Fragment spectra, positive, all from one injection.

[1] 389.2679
{"mz_array": [55.055, 93.070, 95.086, 107.086, 109.101, 123.081, 133.101, 157.101, 159.117, 171.117, 183.117, 187.111, 199.147, 211.148, 223.149, 225.163, 227.143, 235.148, 245.154, 253.160, 271.168, 297.185, 317.227, 335.236, 353.248, 354.251, 371.259, 389.272], "intensity_array": [8, 10, 29, 7, 7, 7, 8, 11, 10, 8, 13, 7, 12, 7, 7, 9, 12, 9, 21, 22, 23, 9, 38, 81, 100, 10, 49, 20], "annotation": ["C4H7+", "C7H9+", "C7H11+", "C8H11+", "C8H13+", "C8H11O+", "C10H13+", "C12H13+", "C12H15+", "C13H15+", "C14H15+", "C13H15O+", "C15H19+ (loss of C9H18O4)", "C16H19+ (loss of C8H18O4)", "", "C17H21+ (loss of C7H16O4)", "C16H19O+ (loss of C8H18O3)", "", "C16H21O2+ (loss of C8H16O2)", "", "C18H23O2+ (loss of C6H14O2)", "", "C24H29+ (loss of H8O4)", "C24H31O+ (loss of 3 H2O)", "C24H33O2+ (loss of 2 H2O)", "", "C24H35O3+ (loss of H2O)", "C24H37O4+ precursor"]}
Call: Composition C24H37O4+; not identified further. Likely class: Steroids and steroid derivatives. (p = 1.00). Elutes at 4.6 min.

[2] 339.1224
{"mz_array": [52.004, 66.966, 91.910, 91.915, 120.886, 134.881, 186.068, 219.081, 220.089, 229.086, 236.084, 251.107, 264.078, 275.069, 278.095, 279.101, 307.095, 307.698, 308.103, 311.126, 339.123], "intensity_array": [5, 6, 8, 12, 7, 7, 10, 15, 12, 35, 24, 69, 44, 8, 15, 55, 100, 8, 32, 12, 62], "annotation": ["", "", "", "", "", "", "", "C16H11O+ (loss of C4H8O4)", "C16H12O+•", "C14H13O3+ (loss of C6H6O2)", "C16H12O2+•", "C17H15O2+ (loss of C3H4O3)", "C17H12O3+•", "C18H11O3+ (loss of C2H8O2)", "C18H14O3+•", "C18H15O3+ (loss of C2H4O2)", "C19H15O4+ (loss of CH4O)", "", "", "", "C20H19O5+ precursor"]}
Call: Composition C20H19O5+; not identified further. (p = 1.00). Elutes at 3.8 min.

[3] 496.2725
{"mz_array": [126.022, 145.101, 147.117, 159.118, 177.126, 184.073, 208.064, 211.148, 307.241, 317.227, 335.238, 353.248, 424.888, 460.254], "intensity_array": [100, 4, 2, 3, 3, 3, 3, 3, 3, 3, 10, 12, 2, 3], "annotation": ["C2H8NO3S+", "", "", "", "", "", "", "", "", "", "C24H31O+ (loss of C2H11NO5S)", "C24H33O2+ (loss of C2H9NO4S)", "", ""]}
Call: C26H42NO6S+; most likely C26H41NO6S as [M+H]+. No structure assigned. Likely class: Steroids and steroid derivatives. (p = 0.77). Elutes at 3.9 min.

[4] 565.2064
{"mz_array": [58.987, 91.054, 103.054, 107.049, 121.064, 131.049, 133.028, 137.060, 149.060, 151.076, 161.059, 165.055, 167.070, 173.060, 175.075, 181.050, 191.070, 203.070, 223.076, 255.101, 287.126, 329.101, 452.505, 505.658, 545.440, 558.235], "intensity_array": [3, 6, 8, 5, 5, 9, 33, 18, 9, 16, 4, 6, 100, 5, 4, 29, 44, 4, 7, 4, 5, 16, 4, 5, 5, 4], "annotation": ["", "C7H7+", "C8H7+", "C7H7O+", "C8H9O+", "C9H7O+", "C8H5O2+", "C8H9O2+", "C9H9O2+", "C9H11O2+", "C10H9O2+", "C9H9O3+", "C9H11O3+", "C11H9O2+", "", "C9H9O4+", "C11H11O3+", "C12H11O3+", "C15H11O2+", "", "", "C18H17O6+", "", "", "", ""]}
Call: Composition C31H33O10+; not identified further. (p = 0.93). Elutes at 4.2 min.

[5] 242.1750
{"mz_array": [67.055, 69.070, 70.065, 71.073, 82.065, 86.060, 88.076, 91.054, 91.914, 93.070, 95.086, 98.060, 100.075, 108.080, 109.101, 111.116, 114.055, 119.086, 126.092, 137.096, 154.124, 164.143, 196.170, 206.155, 214.181, 224.165, 225.169, 242.175], "intensity_array": [6, 2, 20, 1, 1, 1, 10, 1, 3, 2, 2, 11, 1, 2, 19, 1, 10, 1, 1, 2, 1, 1, 1, 2, 2, 43, 2, 100], "annotation": ["C5H7+ (loss of C8H17NO3)", "", "C4H8N+ (loss of C9H16O3)", "", "", "", "C4H10NO+ (loss of C9H14O2)", "", "", "", "", "C5H8NO+ (loss of C8H16O2)", "", "C7H10N+ (loss of C6H14O3)", "C8H13+ (loss of C5H11NO3)", "", "C5H8NO2+ (loss of C8H16O)", "", "", "C9H13O+ (loss of C4H11NO2)", "", "", "", "", "", "C13H22NO2+ (loss of H2O)", "", "C13H24NO3+ precursor"]}
Call: Composition C13H24NO3+; not identified further. (p = 1.00). Elutes at 4.0 min.

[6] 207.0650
{"mz_array": [51.896, 55.018, 61.995, 91.054, 93.070, 95.085, 105.070, 119.049, 119.085, 133.065, 133.101, 136.052, 147.044, 147.117, 149.150, 151.076, 155.931, 161.133, 164.046, 165.114, 175.039, 179.070, 189.164, 192.042, 207.065], "intensity_array": [3, 3, 3, 19, 4, 5, 4, 48, 6, 4, 8, 7, 47, 7, 4, 16, 4, 7, 28, 4, 33, 37, 5, 8, 100], "annotation": ["", "C3H3O+ (loss of C8H8O3)", "", "C7H7+ (loss of C4H4O4)", "C7H9+ (loss of C4H2O4)", "", "C8H9+ (loss of C3H2O4)", "C8H7O+ (loss of C3H4O3)", "C9H11+ (loss of C2O4)", "C9H9O+ (loss of C2H2O3)", "", "C8H8O2+•", "C9H7O2+ (loss of C2H4O2)", "", "", "C9H11O2+ (loss of C2O2)", "", "", "C9H8O3+•", "", "C10H7O3+ (loss of CH4O)", "C10H11O3+ (loss of CO)", "", "C10H8O4+•", "C11H11O4+ precursor"]}
Call: Composition C11H11O4+; not identified further. (p = 1.00). Elutes at 4.6 min.

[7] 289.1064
{"mz_array": [70.010, 95.086, 107.085, 109.029, 121.065, 131.085, 149.060, 163.039, 163.075, 203.944, 228.002, 239.070, 271.095, 289.108], "intensity_array": [3, 5, 4, 4, 50, 4, 100, 6, 4, 3, 3, 7, 4, 5], "annotation": ["", "C7H11+ (loss of C9H6O5)", "", "", "C8H9O+ (loss of C8H8O4)", "", "C9H9O2+ (loss of C7H8O3)", "C9H7O3+ (loss of C7H10O2)", "C10H11O2+ (loss of C6H6O3)", "", "", "C15H11O3+ (loss of CH6O2)", "", "C16H17O5+ precursor"]}
Call: C16H17O5+; most likely C16H16O5 as [M+H]+. No structure assigned. (p = 0.91). Elutes at 4.4 min.

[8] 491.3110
{"mz_array": [58.066, 69.070, 82.065, 84.081, 100.112, 104.107, 128.070, 128.107, 130.086, 166.159, 183.186, 192.138, 201.127, 255.170, 259.133, 309.184, 327.195, 342.208, 360.218, 389.208, 404.232, 405.240, 410.268, 445.309, 455.289, 473.301, 474.305, 491.313], "intensity_array": [3, 4, 5, 100, 13, 4, 21, 15, 44, 21, 15, 4, 13, 29, 4, 3, 16, 5, 4, 5, 10, 11, 10, 3, 10, 68, 6, 17], "annotation": ["", "", "C5H8N+", "C5H10N+", "C6H14N+", "", "C6H10NO2+", "C7H14NO+", "C6H12NO2+", "C11H20N+", "C11H23N2+", "C12H18NO+", "C14H17O+", "C13H23N2O3+", "C16H19O3+", "", "C21H27O3+ (loss of C6H16N2O3)", "C21H28NO3+ (loss of C6H15NO3)", "", "C21H29N2O5+ (loss of C6H14O)", "", "C22H33N2O5+ (loss of C5H10O)", "C26H36NO3+ (loss of CH7NO3)", "", "C27H39N2O4+ (loss of 2 H2O)", "C27H41N2O5+ (loss of H2O)", "", "C27H43N2O6+ precursor"]}
Call: Best ion formula, uncertain: C27H43N2O6+. (p = 0.77). Elutes at 4.6 min.

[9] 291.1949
{"mz_array": [67.924, 69.070, 81.070, 93.070, 95.085, 105.070, 107.085, 109.101, 116.146, 119.085, 121.101, 122.972, 133.101, 145.101, 147.117, 149.097, 149.134, 161.132, 171.117, 177.127, 185.132, 201.165, 227.179, 245.189, 255.175, 273.185, 273.215, 291.195], "intensity_array": [4, 7, 6, 10, 21, 5, 27, 7, 4, 20, 18, 4, 9, 4, 6, 5, 5, 9, 23, 4, 6, 6, 80, 28, 6, 100, 6, 90], "annotation": ["", "", "C6H9+", "C7H9+ (loss of C11H18O3)", "C7H11+ (loss of C11H16O3)", "C8H9+ (loss of C10H18O3)", "C8H11+ (loss of C10H16O3)", "", "", "C9H11+ (loss of C9H16O3)", "C9H13+ (loss of C9H14O3)", "", "C10H13+ (loss of C8H14O3)", "C11H13+ (loss of C7H14O3)", "C11H15+ (loss of C7H12O3)", "", "", "C12H17+ (loss of C6H10O3)", "", "", "C14H17+ (loss of C4H10O3)", "", "C17H23+ (loss of CH2O2 + H2O)", "C17H25O+ (loss of CH2O2)", "C18H23O+ (loss of 2 H2O)", "C18H25O2+ (loss of H2O)", "", "C18H27O3+ precursor"]}
Call: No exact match. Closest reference: Haageanolide, C=C1C(=O)OC2C=C(C)CCC=C(C)C(O)CC12 ([M+H]+ 249.1485), shifted by +42.0470 (+C3H6). (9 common, 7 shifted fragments) Likely C18H26O3, observed as [M+H]+. The link is tentative. Elutes at 5.0 min.

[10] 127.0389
{"mz_array": [53.003, 53.039, 55.019, 55.055, 57.034, 64.964, 67.018, 69.034, 71.049, 73.078, 81.034, 81.070, 83.013, 84.960, 85.028, 85.963, 93.025, 97.029, 99.044, 109.029, 116.972, 127.039], "intensity_array": [3, 36, 5, 6, 7, 4, 31, 56, 27, 3, 58, 5, 4, 17, 40, 5, 3, 16, 27, 33, 4, 100], "annotation": ["C3HO+ (loss of C3H6O2)", "C4H5+ (loss of C2H2O3)", "C3H3O+ (loss of C3H4O2)", "C4H7+ (loss of C2O3)", "C3H5O+ (loss of C3H2O2)", "", "C4H3O+ (loss of C2H4O2)", "C4H5O+ (loss of C2H2O2)", "C4H7O+ (loss of C2O2)", "", "C5H5O+ (loss of CH2O2)", "", "C4H3O2+ (loss of C2H4O)", "", "C4H5O2+ (loss of C2H2O)", "", "", "C5H5O2+ (loss of CH2O)", "C5H7O2+ (loss of CO)", "C6H5O2+ (loss of H2O)", "", "C6H7O3+ precursor"]}
Call: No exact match. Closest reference: Monomethyl glutaric acid, COC(=O)CCCC(=O)O ([M+H-H2O]+ 129.0546), shifted by -2.0157 (-H2). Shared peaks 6, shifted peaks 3. That gives C6H7O3+. The scaffold is a hypothesis. Elutes at 4.0 min.

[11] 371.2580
{"mz_array": [81.070, 93.070, 95.086, 107.085, 109.102, 121.028, 121.101, 133.101, 145.101, 147.117, 157.101, 159.117, 171.117, 175.112, 185.133, 197.132, 199.148, 209.132, 211.148, 225.163, 227.143, 228.048, 317.226, 335.236, 336.243, 353.248, 354.251, 371.258], "intensity_array": [14, 10, 16, 6, 6, 5, 6, 6, 5, 6, 14, 11, 5, 6, 6, 7, 6, 15, 5, 4, 6, 15, 18, 48, 4, 93, 6, 100], "annotation": ["", "C7H9+", "C7H11+", "C8H11+", "C8H13+", "", "C9H13+", "C10H13+", "C11H13+", "C11H15+", "C12H13+", "C12H15+", "C13H15+", "C12H15O+ (loss of C12H20O2)", "C14H17+ (loss of C10H18O3)", "C15H17+ (loss of C9H18O3)", "C15H19+ (loss of C9H16O3)", "C16H17+ (loss of C8H18O3)", "C16H19+ (loss of C8H16O3)", "C17H21+ (loss of C7H14O3)", "C16H19O+ (loss of C8H16O2)", "", "C24H29+ (loss of 3 H2O)", "C24H31O+ (loss of 2 H2O)", "", "C24H33O2+ (loss of H2O)", "", "C24H35O3+ precursor"]}
Call: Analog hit: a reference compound | CC(CCC(=O)O)C1CCC2C3CC(=O)C4CC(O)CCC4(C)C3CCC12C | [M+H-H2O]+ | delta -2.0157 | -H2. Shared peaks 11, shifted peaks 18. That gives C24H35O3+. Treat the relationship as a lead only. Elutes at 4.6 min.

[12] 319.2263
{"mz_array": [52.066, 69.070, 81.070, 95.085, 107.085, 109.101, 121.933, 123.117, 147.117, 149.097, 151.112, 153.091, 159.117, 163.112, 171.117, 189.164, 193.122, 199.148, 245.226, 255.211, 263.163, 273.221, 298.902, 301.217, 319.226], "intensity_array": [3, 7, 6, 5, 4, 15, 4, 9, 4, 6, 23, 5, 5, 15, 4, 4, 4, 5, 5, 59, 5, 100, 4, 30, 59], "annotation": ["", "", "C6H9+", "C7H11+", "C8H11+", "C8H13+", "", "C9H15+ (loss of C11H16O3)", "C11H15+ (loss of C9H16O3)", "C10H13O+ (loss of C10H18O2)", "C10H15O+ (loss of C10H16O2)", "", "C12H15+ (loss of C8H16O3)", "C11H15O+ (loss of C9H16O2)", "", "C14H21+ (loss of C6H10O3)", "", "C15H19+ (loss of C5H12O3)", "C18H29+ (loss of C2H2O3)", "C19H27+ (loss of CH2O2 + H2O)", "C16H23O3+ (loss of C4H8)", "C19H29O+ (loss of CH2O2)", "", "C20H29O2+ (loss of H2O)", "C20H31O3+ precursor"]}
Call: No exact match. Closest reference: 7-hydroxy-1,4a-dimethyl-9-oxo-7-propan-2-yl-2,3,4,4b,5,6,10,10a-octahydrophenanthrene-1-carboxylic acid, CC(C)C1(O)C=C2C(=O)CC3C(C)(C(=O)O)CCCC3(C)C2CC1 ([M+H-H2O]+ 317.2111), shifted by +2.0157 (+H2). (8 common, 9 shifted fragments) Ion formula C20H31O3+. The link is tentative. Elutes at 5.1 min.

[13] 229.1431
{"mz_array": [57.070, 67.055, 81.070, 83.048, 88.105, 93.070, 95.086, 105.070, 107.085, 109.101, 133.101, 145.101, 147.081, 147.117, 159.117, 173.118, 173.132, 201.163, 229.141], "intensity_array": [18, 77, 22, 19, 14, 15, 27, 18, 17, 100, 23, 31, 14, 33, 59, 16, 22, 18, 28], "annotation": ["C4H9+ (loss of C8H12O4)", "C5H7+ (loss of C7H14O4)", "C6H9+ (loss of C6H12O4)", "C5H7O+ (loss of C7H14O3)", "", "C7H9+ (loss of C5H12O4)", "C7H11+ (loss of C5H10O4)", "C8H9+ (loss of C4H12O4)", "C8H11+ (loss of C4H10O4)", "C8H13+ (loss of C4H8O4)", "C10H13+ (loss of C2H8O4)", "C11H13+ (loss of CH8O4)", "C10H11O+ (loss of C2H10O3)", "C11H15+ (loss of CH6O4)", "", "", "", "", "C12H21O4+ precursor"]}
Call: C12H21O4+; most likely C12H20O4 as [M+H]+. No structure assigned. (p = 0.94). Elutes at 5.0 min.

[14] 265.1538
{"mz_array": [72.081, 89.107, 91.910, 91.915, 145.029, 161.060, 177.055, 205.050, 248.128, 265.155], "intensity_array": [4, 2, 3, 3, 20, 17, 100, 3, 8, 12], "annotation": ["C4H10N+ (piece *CCCCN)", "C4H13N2+ (piece *NCCCCN)", "", "", "C9H5O2+ (loss of C5H16N2O)", "", "C10H9O3+ feruloyl acylium", "", "C14H18NO3+ (loss of NH3)", "C14H21N2O3+ precursor"]}
Call: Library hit: Feruloylputrescine; C14H20N2O3; [M+H]+; COc1cc(C=CC(=O)NCCCCN)ccc1O. Compound class: Phenylpropanoids and polyketides > Cinnamic acids and derivatives. Elutes at 3.8 min.

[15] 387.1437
{"mz_array": [65.990, 97.101, 107.086, 131.049, 137.060, 139.996, 151.039, 163.075, 167.071, 181.050, 190.060, 191.070, 201.054, 203.071, 298.149, 337.107, 357.138, 374.714, 387.140], "intensity_array": [3, 3, 3, 4, 100, 3, 18, 6, 14, 15, 13, 35, 5, 4, 3, 4, 4, 3, 24], "annotation": ["", "", "", "C9H7O+", "C8H9O2+", "", "C8H7O3+", "C10H11O2+", "C9H11O3+", "C9H9O4+", "", "C11H11O3+ (loss of C10H12O4)", "C12H9O3+ (loss of C9H14O4)", "", "", "C20H17O5+ (loss of CH6O2)", "", "", "C21H23O7+ precursor"]}
Call: Composition C21H23O7+; not identified further. (p = 1.00). Elutes at 4.1 min.

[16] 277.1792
{"mz_array": [67.055, 79.054, 81.070, 93.070, 95.085, 97.065, 107.085, 109.065, 109.102, 111.080, 119.085, 121.065, 121.101, 123.080, 123.116, 131.085, 133.101, 135.116, 139.112, 147.117, 149.096, 149.132, 161.133, 173.133, 213.163, 231.174, 259.169, 277.179], "intensity_array": [11, 10, 18, 22, 16, 16, 13, 27, 10, 5, 4, 5, 41, 61, 4, 5, 8, 19, 12, 5, 9, 11, 9, 13, 33, 62, 4, 100], "annotation": ["C5H7+", "C6H7+ (loss of C11H18O3)", "C6H9+ (loss of C11H16O3)", "C7H9+ (loss of C10H16O3)", "C7H11+ (loss of C10H14O3)", "C6H9O+ (loss of C11H16O2)", "C8H11+ (loss of C9H14O3)", "C7H9O+ (loss of C10H16O2)", "C8H13+ (loss of C9H12O3)", "C7H11O+ (loss of C10H14O2)", "C9H11+ (loss of C8H14O3)", "C8H9O+ (loss of C9H16O2)", "C9H13+ (loss of C8H12O3)", "C8H11O+ (loss of C9H14O2)", "C9H15+ (loss of C8H10O3)", "C10H11+ (loss of C7H14O3)", "C10H13+ (loss of C7H12O3)", "C10H15+ (loss of C7H10O3)", "C9H15O+ (loss of C8H10O2)", "C11H15+ (loss of C6H10O3)", "C10H13O+ (loss of C7H12O2)", "C11H17+ (loss of C6H8O3)", "C12H17+ (loss of C5H8O3)", "C13H17+ (loss of C4H8O3)", "C16H21+ (loss of CH2O2 + H2O)", "C16H23O+ (loss of CH2O2)", "C17H23O2+ (loss of H2O)", "C17H25O3+ precursor"]}
Call: Composition C17H25O3+; not identified further. (p = 1.00). Elutes at 4.6 min.
Candidates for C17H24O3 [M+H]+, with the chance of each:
- 13-Keto-8(14)-Podocarpen-18-oic acid, CC1(C(=O)O)CCCC2(C)C3CCC(=O)C=C3CCC12 (0.35)
- none of these (0.65)

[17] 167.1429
{"mz_array": [55.055, 56.965, 57.034, 57.070, 67.055, 69.070, 71.049, 79.054, 81.070, 83.049, 83.086, 84.960, 85.065, 93.070, 95.085, 97.065, 97.101, 102.970, 107.086, 109.101, 111.080, 121.101, 123.044, 123.117, 125.096, 149.133, 150.136, 167.143], "intensity_array": [14, 10, 12, 3, 11, 40, 8, 14, 23, 3, 43, 37, 4, 25, 22, 11, 11, 7, 31, 16, 21, 19, 3, 14, 7, 62, 4, 100], "annotation": ["C4H7+ (loss of C7H12O)", "", "C3H5O+ (loss of C8H14)", "C4H9+ (loss of C7H10O)", "C5H7+ (loss of C6H12O)", "C5H9+ (loss of C6H10O)", "C4H7O+ (loss of C7H12)", "C6H7+ (loss of C5H12O)", "C6H9+ (loss of C5H10O)", "C5H7O+ (loss of C6H12)", "C6H11+ (loss of C5H8O)", "", "C5H9O+ (loss of C6H10)", "C7H9+ (loss of C4H10O)", "C7H11+ (loss of C4H8O)", "C6H9O+ (loss of C5H10)", "C7H13+ (loss of C4H6O)", "", "C8H11+ (loss of C3H8O)", "C8H13+ (loss of C3H6O)", "C7H11O+ (loss of C4H8)", "C9H13+ (loss of C2H6O)", "", "C9H15+ (loss of C2H4O)", "C8H13O+ (loss of C3H6)", "C11H17+ (loss of H2O)", "", "C11H19O+ precursor"]}
Call: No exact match. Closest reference: 12-Hydroxy lauric acid, O=C(O)CCCCCCCCCCCO ([M+H-2H2O]+ 181.1587), shifted by -14.0157 (-CH2). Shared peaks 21, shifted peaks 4. That gives C11H19O+. The formula is firmer than the structure. Elutes at 4.4 min.

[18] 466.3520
{"mz_array": [85.028, 88.098, 91.913, 93.070, 95.086, 97.101, 123.118, 123.874, 159.117, 202.787, 208.140, 231.174, 269.190, 308.694, 377.283, 380.357, 395.294, 413.305, 414.309, 466.353], "intensity_array": [2, 3, 3, 2, 3, 4, 2, 2, 4, 2, 2, 3, 5, 3, 4, 3, 32, 100, 12, 11], "annotation": ["", "", "", "", "", "", "", "", "", "", "", "", "", "", "C27H37O+ (loss of H11NO4)", "", "C27H39O2+ (loss of H9NO3)", "C27H41O3+ (loss of 2 H2O + NH3)", "", "C27H48NO5+ precursor"]}
Call: C27H48NO5+; most likely C27H44O5 as [M+NH4]+. No structure assigned. Likely class: Steroids and steroid derivatives. (p = 0.93). Elutes at 4.9 min.
Candidates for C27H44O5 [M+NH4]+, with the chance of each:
- 7beta,12alpha-Dihydroxy-3-oxo-5beta-cholestan-26-oic acid, CC(CCCC(C)C1CCC2C3C(O)CC4CC(=O)CCC4(C)C3CC(O)C12C)C(=O)O (0.14)
- none of these (0.86)

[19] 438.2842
{"mz_array": [55.959, 60.081, 81.070, 85.028, 95.085, 103.083, 109.101, 119.086, 123.044, 133.145, 144.102, 145.101, 153.986, 163.075, 173.133, 187.196, 277.179, 338.199, 379.210, 421.346, 438.285], "intensity_array": [3, 21, 7, 100, 6, 3, 4, 4, 60, 4, 6, 6, 4, 6, 4, 4, 40, 4, 5, 4, 65], "annotation": ["", "C3H10N+", "C6H9+", "C4H5O2+", "C7H11+", "", "C8H13+", "C9H11+", "C7H7O2+", "", "C7H14NO2+", "C11H13+", "", "C10H11O2+", "", "", "C17H25O3+ (loss of C7H15NO3)", "", "C21H31O6+ (loss of C3H9N)", "", "C24H40NO6+ precursor"]}
Call: Fragments are those of a acylcarnitine. Mass fits CAR 17:4;O2, C24H39NO6, as [M+H]+. Elutes at 4.3 min.

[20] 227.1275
{"mz_array": [55.055, 67.055, 79.054, 81.070, 83.085, 89.100, 93.070, 97.101, 103.848, 107.086, 109.102, 125.096, 135.080, 157.100, 159.117, 180.173, 185.133, 189.112, 197.216, 208.170, 215.118, 224.056, 227.127], "intensity_array": [22, 24, 8, 7, 10, 4, 4, 49, 4, 17, 7, 52, 5, 4, 4, 4, 8, 27, 5, 10, 6, 5, 100], "annotation": ["C4H7+ (loss of C8H12O4)", "C5H7+ (loss of C7H12O4)", "C6H7+ (loss of C6H12O4)", "C6H9+ (loss of C6H10O4)", "C6H11+ (loss of C6H8O4)", "", "C7H9+ (loss of C5H10O4)", "C7H13+ (loss of C5H6O4)", "", "C8H11+ (loss of C4H8O4)", "C8H13+ (loss of C4H6O4)", "C8H13O+ (loss of C4H6O3)", "C9H11O+ (loss of C3H8O3)", "", "", "", "", "C9H17O4+ (loss of C3H2)", "", "", "", "", "C12H19O4+ precursor"]}
Call: Composition C12H19O4+; not identified further. (p = 0.99). Elutes at 4.6 min.

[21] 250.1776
{"mz_array": [55.055, 67.055, 81.070, 93.070, 95.085, 97.101, 103.886, 107.086, 109.101, 110.011, 121.101, 123.117, 216.242, 250.178], "intensity_array": [3, 17, 25, 4, 18, 3, 3, 6, 20, 3, 5, 5, 3, 100], "annotation": ["C4H7+ (loss of C9H18NNaO2)", "C5H7+ (loss of C8H18NNaO2)", "C6H9+ (loss of C7H16NNaO2)", "C7H9+ (loss of C6H16NNaO2)", "C7H11+ (loss of C6H14NNaO2)", "C7H13+ (loss of C6H12NNaO2)", "", "C8H11+ (loss of C5H14NNaO2)", "C8H13+ (loss of C5H12NNaO2)", "", "C9H13+ (loss of C4H12NNaO2)", "C9H15+ (loss of C4H10NNaO2)", "", "C13H25NNaO2+ precursor"]}
Call: Composition C13H25NNaO2+; not identified further. This ion alone may not settle the call. (p = 0.96). Elutes at 4.7 min.

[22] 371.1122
{"mz_array": [137.059, 148.052, 161.060, 163.039, 167.033, 175.038, 181.050, 203.070, 223.060, 240.063, 279.063, 283.096, 310.083, 311.091, 312.094, 313.070, 325.107, 328.094, 335.092, 339.086, 353.246, 356.088, 371.113], "intensity_array": [3, 1, 1, 1, 2, 1, 9, 12, 5, 3, 1, 3, 3, 45, 4, 1, 4, 7, 3, 4, 2, 4, 100], "annotation": ["C8H9O2+", "", "", "", "", "", "C9H9O4+ (loss of C11H10O3)", "C12H11O3+ (loss of C8H8O4)", "C11H11O5+ (loss of C9H8O2)", "", "", "C17H15O4+ (loss of C3H4O3)", "", "C18H15O5+ (loss of C2H4O2)", "", "", "C19H17O5+ (loss of CH2O2)", "C18H16O6+•", "C20H15O5+ (loss of 2 H2O)", "C19H15O6+ (loss of CH4O)", "", "", "C20H19O7+ precursor"]}
Call: Composition C20H19O7+; not identified further. (p = 0.99). Elutes at 3.8 min.

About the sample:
Organism: Mus musculus
MS platform: Q Exactive
Latitude and longitude as deposited: 40.10 N, 107.25 W
Social defeat: SD
Method: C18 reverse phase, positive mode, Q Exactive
Treatment: vehicle (borate-buffered saline)
Strain: C57BL/6N
Material: feces
Time: day 48
Setting: chronic disruption of rhythms
Study: ONR Primary - Stool
MassIVE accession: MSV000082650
